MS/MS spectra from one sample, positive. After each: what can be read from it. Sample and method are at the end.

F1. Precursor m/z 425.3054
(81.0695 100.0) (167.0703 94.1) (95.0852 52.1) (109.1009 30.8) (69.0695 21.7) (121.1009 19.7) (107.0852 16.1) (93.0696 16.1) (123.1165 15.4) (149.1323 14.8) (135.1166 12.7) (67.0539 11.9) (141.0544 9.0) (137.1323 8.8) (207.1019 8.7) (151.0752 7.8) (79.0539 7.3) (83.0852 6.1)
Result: The ion is C28H41O3+. Likely class: Prenol lipids.
Annotated peaks: 207.1019 C12H15O3+; 167.0703 C9H11O3+; 151.0752 C9H11O2+; 149.1323 C11H17+; 141.0544 C7H9O3+; 137.1323 C10H17+; 135.1166 C10H15+; 123.1165 C9H15+; 121.1009 C9H13+; 109.1009 C8H13+; 107.0852 C8H11+; 95.0852 C7H11+; 93.0696 C7H9+; 83.0852 C6H11+; 81.0695 C6H9+; 79.0539 C6H7+; 69.0695 C5H9+; 67.0539 C5H7+

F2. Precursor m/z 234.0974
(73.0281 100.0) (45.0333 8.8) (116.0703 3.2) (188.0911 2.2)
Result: The ion is C9H16NO6+. Likely class: Carboxylic acids and derivatives.
Annotated peaks: 73.0281 C3H5O2+ (loss of C6H11NO4); 45.0333 C2H5O+ (loss of C7H11NO5)

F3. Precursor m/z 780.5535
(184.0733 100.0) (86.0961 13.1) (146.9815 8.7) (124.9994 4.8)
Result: Ion C44H79NO8P+, likely [M+H]+ of C44H78NO8P; structure open. Likely class: Glycerophospholipids.
Annotated peaks: 184.0733 C5H15NO4P+; 124.9994 C2H6O4P+; 86.0961 C5H12N+

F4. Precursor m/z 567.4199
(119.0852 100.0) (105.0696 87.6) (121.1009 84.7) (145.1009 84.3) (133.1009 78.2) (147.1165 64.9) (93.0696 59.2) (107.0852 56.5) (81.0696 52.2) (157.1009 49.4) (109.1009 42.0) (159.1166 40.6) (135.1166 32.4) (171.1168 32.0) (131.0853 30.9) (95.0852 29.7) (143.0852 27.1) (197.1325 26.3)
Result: The ion is C40H55O2+. Likely class: Prenol lipids.
Annotated peaks: 197.1325 C15H17+; 171.1168 C13H15+; 159.1166 C12H15+; 157.1009 C12H13+; 147.1165 C11H15+; 145.1009 C11H13+; 143.0852 C11H11+; 135.1166 C10H15+; 133.1009 C10H13+; 131.0853 C10H11+; 121.1009 C9H13+; 119.0852 C9H11+; 109.1009 C8H13+; 107.0852 C8H11+; 105.0696 C8H9+; 95.0852 C7H11+; 93.0696 C7H9+; 81.0696 C6H9+

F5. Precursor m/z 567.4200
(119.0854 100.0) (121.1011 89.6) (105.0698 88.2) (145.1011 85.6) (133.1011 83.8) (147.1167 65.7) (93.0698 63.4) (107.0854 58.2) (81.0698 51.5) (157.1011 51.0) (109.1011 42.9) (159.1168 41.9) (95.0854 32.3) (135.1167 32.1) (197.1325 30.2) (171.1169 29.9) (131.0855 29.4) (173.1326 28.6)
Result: The ion is C40H55O2+. Likely class: Prenol lipids.
Annotated peaks: 197.1325 C15H17+; 173.1326 C13H17+; 171.1169 C13H15+; 159.1168 C12H15+; 157.1011 C12H13+; 147.1167 C11H15+; 145.1011 C11H13+; 135.1167 C10H15+; 133.1011 C10H13+; 131.0855 C10H11+; 121.1011 C9H13+; 119.0854 C9H11+; 109.1011 C8H13+; 107.0854 C8H11+; 105.0698 C8H9+; 95.0854 C7H11+; 93.0698 C7H9+; 81.0698 C6H9+

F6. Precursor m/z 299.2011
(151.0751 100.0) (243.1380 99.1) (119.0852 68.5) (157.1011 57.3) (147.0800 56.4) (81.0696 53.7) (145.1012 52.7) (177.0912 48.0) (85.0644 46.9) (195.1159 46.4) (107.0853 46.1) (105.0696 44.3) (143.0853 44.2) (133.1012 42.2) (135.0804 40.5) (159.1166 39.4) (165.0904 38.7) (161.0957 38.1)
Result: The ion is C20H27O2+.
Annotated peaks: 243.1380 C16H19O2+ (loss of C4H8); 195.1159 C15H15+ (loss of C5H12O2); 177.0912 C11H13O2+ (loss of C9H14); 165.0904 C10H13O2+ (loss of C10H14); 161.0957 C11H13O+ (loss of C9H14O); 159.1166 C12H15+ (loss of C8H12O2); 157.1011 C12H13+ (loss of C8H14O2); 151.0751 C9H11O2+ (loss of C11H16); 147.0800 C10H11O+ (loss of C10H16O); 145.1012 C11H13+ (loss of C9H14O2); 143.0853 C11H11+ (loss of C9H16O2); 135.0804 C9H11O+ (loss of C11H16O); 133.1012 C10H13+ (loss of C10H14O2); 119.0852 C9H11+ (loss of C11H16O2); 107.0853 C8H11+ (loss of C12H16O2); 105.0696 C8H9+ (loss of C12H18O2); 85.0644 C5H9O+; 81.0696 C6H9+

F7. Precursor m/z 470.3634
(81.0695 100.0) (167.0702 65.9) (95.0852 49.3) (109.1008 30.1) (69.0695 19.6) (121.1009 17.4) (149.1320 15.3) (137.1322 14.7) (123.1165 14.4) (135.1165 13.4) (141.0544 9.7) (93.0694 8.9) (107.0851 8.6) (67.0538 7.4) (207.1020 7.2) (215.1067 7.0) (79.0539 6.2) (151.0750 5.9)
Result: The ion is C30H48NO3+. Likely class: Prenol lipids.
Annotated peaks: 215.1067 C14H15O2+; 207.1020 C12H15O3+; 167.0702 C9H11O3+; 151.0750 C9H11O2+; 149.1320 C11H17+; 141.0544 C7H9O3+; 137.1322 C10H17+; 135.1165 C10H15+; 123.1165 C9H15+; 121.1009 C9H13+; 109.1008 C8H13+; 107.0851 C8H11+; 95.0852 C7H11+; 93.0694 C7H9+; 81.0695 C6H9+; 79.0539 C6H7+; 69.0695 C5H9+; 67.0538 C5H7+

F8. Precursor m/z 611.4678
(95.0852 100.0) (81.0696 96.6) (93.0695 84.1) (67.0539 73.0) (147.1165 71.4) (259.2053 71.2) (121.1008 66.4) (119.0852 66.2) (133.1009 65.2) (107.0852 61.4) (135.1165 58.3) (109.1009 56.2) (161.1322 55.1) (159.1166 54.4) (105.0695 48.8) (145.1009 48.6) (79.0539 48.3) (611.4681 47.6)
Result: Level 3: related to DG 36:6, with -H2 (-2.0157 Da). That gives C39H62O5 ([M+H]+). Reads as two fewer hydrogens (one more ring or double bond). The link is tentative.
Annotated peaks: 611.4681 C39H63O5+ (precursor); 259.2053 C18H27O+; 161.1322 C12H17+; 159.1166 C12H15+; 147.1165 C11H15+; 145.1009 C11H13+; 135.1165 C10H15+; 133.1009 C10H13+; 121.1008 C9H13+; 119.0852 C9H11+; 109.1009 C8H13+; 107.0852 C8H11+; 105.0695 C8H9+; 95.0852 C7H11+; 93.0695 C7H9+; 81.0696 C6H9+; 79.0539 C6H7+; 67.0539 C5H7+
